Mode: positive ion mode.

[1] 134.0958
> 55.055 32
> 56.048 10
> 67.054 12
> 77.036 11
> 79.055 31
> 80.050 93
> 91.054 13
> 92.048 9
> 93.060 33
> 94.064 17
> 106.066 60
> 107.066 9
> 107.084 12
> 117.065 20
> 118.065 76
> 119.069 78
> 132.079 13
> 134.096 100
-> Composition C9H12N+; not identified further. Estimated probability 1.00.

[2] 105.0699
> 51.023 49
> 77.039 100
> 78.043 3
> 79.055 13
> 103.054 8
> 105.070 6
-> Composition C8H9+; not identified further. Estimated probability 1.00.

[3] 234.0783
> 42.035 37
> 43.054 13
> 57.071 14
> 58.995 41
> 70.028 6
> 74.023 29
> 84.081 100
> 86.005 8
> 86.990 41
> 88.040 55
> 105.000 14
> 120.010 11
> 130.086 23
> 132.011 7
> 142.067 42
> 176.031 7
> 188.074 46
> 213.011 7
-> Likely formula C9H15NO4S ([M+H]+, ion C9H16NO4S+). Likely class: Carboxylic acids and derivatives. Estimated probability 0.97.
Possible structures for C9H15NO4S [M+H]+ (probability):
17% CC(C)CC1(C(=O)O)NC(C(=O)O)CS1 (in silico)
4% CC(C)CC1NC(C(=O)O)C(C(=O)O)S1 (in silico)
79% other

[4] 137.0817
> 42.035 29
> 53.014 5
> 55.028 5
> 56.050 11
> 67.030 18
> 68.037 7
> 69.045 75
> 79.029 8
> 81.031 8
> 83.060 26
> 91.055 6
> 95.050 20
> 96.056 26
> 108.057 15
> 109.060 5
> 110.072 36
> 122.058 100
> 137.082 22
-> Composition C6H9N4+; not identified further. Estimated probability 1.00.

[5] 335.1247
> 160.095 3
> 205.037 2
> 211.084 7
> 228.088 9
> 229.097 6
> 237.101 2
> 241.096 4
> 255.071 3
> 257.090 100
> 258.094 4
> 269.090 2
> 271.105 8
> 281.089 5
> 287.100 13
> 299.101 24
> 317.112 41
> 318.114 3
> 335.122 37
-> Likely formula C16H18N2O6 ([M+H]+, ion C16H19N2O6+). Estimated probability 0.94.

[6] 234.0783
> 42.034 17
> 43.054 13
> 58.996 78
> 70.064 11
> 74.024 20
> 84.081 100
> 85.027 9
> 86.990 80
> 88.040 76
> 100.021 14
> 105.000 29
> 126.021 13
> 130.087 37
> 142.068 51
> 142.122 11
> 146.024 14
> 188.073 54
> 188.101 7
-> Likely formula C9H15NO4S ([M+H]+, ion C9H16NO4S+). Likely class: Carboxylic acids and derivatives. Estimated probability 0.97.
Possible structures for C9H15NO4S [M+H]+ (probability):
17% CC(C)CC1(C(=O)O)NC(C(=O)O)CS1 (in silico)
4% CC(C)CC1NC(C(=O)O)C(C(=O)O)S1 (in silico)
79% other

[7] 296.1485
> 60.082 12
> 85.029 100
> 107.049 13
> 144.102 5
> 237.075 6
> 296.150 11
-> Composition C15H22NO5+; not identified further. Likely class: Fatty Acyls. Estimated probability 1.00.
Possible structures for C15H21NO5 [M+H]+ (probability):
28% 4-hydroxyphenylacetoylcarnitine, C[N+](C)(C)CC(CC(=O)[O-])OC(=O)Cc1ccc(O)cc1
3% C[N+](C)(C)CC(CC(=O)[O-])OC(=O)Cc1cccc(O)c1 (in silico)
69% other

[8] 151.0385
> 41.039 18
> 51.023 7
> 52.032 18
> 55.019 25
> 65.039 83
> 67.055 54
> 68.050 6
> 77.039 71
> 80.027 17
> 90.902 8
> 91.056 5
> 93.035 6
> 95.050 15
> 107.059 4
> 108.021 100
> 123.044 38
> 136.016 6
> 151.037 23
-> Composition C8H7O3+; not identified further. Estimated probability 1.00.

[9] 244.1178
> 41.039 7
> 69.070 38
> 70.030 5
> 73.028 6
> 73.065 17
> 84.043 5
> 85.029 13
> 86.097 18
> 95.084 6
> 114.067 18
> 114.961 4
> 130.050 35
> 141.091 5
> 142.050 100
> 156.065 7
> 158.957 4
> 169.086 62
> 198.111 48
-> Likely formula C11H17NO5 ([M+H]+, ion C11H18NO5+). Likely class: Carboxylic acids and derivatives. Estimated probability 0.82.
Possible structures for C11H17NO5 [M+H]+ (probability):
37% CC(C)CC(C(=O)O)N1CC(C(=O)O)CC1=O
5% CCC(C)C(C(=O)O)N1CC(C(=O)O)CC1=O
58% other

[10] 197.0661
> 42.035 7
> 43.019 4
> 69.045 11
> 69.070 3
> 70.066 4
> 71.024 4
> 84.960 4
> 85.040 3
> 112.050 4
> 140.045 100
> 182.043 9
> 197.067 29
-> Likely formula C7H8N4O3 ([M+H]+, ion C7H9N4O3+). Likely class: Imidazopyrimidines. Estimated probability 0.98.
Possible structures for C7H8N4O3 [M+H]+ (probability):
12% 1,7-dimethyluric acid, Cn1c(=O)[nH]c2[nH]c(=O)n(C)c2c1=O
88% other

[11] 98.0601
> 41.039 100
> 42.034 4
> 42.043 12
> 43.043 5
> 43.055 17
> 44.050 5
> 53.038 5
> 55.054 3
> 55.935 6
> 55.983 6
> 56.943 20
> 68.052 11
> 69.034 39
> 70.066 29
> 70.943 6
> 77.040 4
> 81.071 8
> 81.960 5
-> Composition C5H8NO+; not identified further. Estimated probability 0.93.

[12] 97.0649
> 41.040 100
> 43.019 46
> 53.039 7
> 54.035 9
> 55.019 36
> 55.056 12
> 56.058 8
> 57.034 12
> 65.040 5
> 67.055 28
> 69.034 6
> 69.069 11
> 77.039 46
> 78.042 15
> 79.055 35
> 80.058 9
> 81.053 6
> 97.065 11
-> Composition C6H9O+; not identified further. Likely class: Organooxygen compounds. Estimated probability 1.00.

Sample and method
Sample origin: Homo sapiens
MS platform: 6545 Q-TOF LC/MS
Study: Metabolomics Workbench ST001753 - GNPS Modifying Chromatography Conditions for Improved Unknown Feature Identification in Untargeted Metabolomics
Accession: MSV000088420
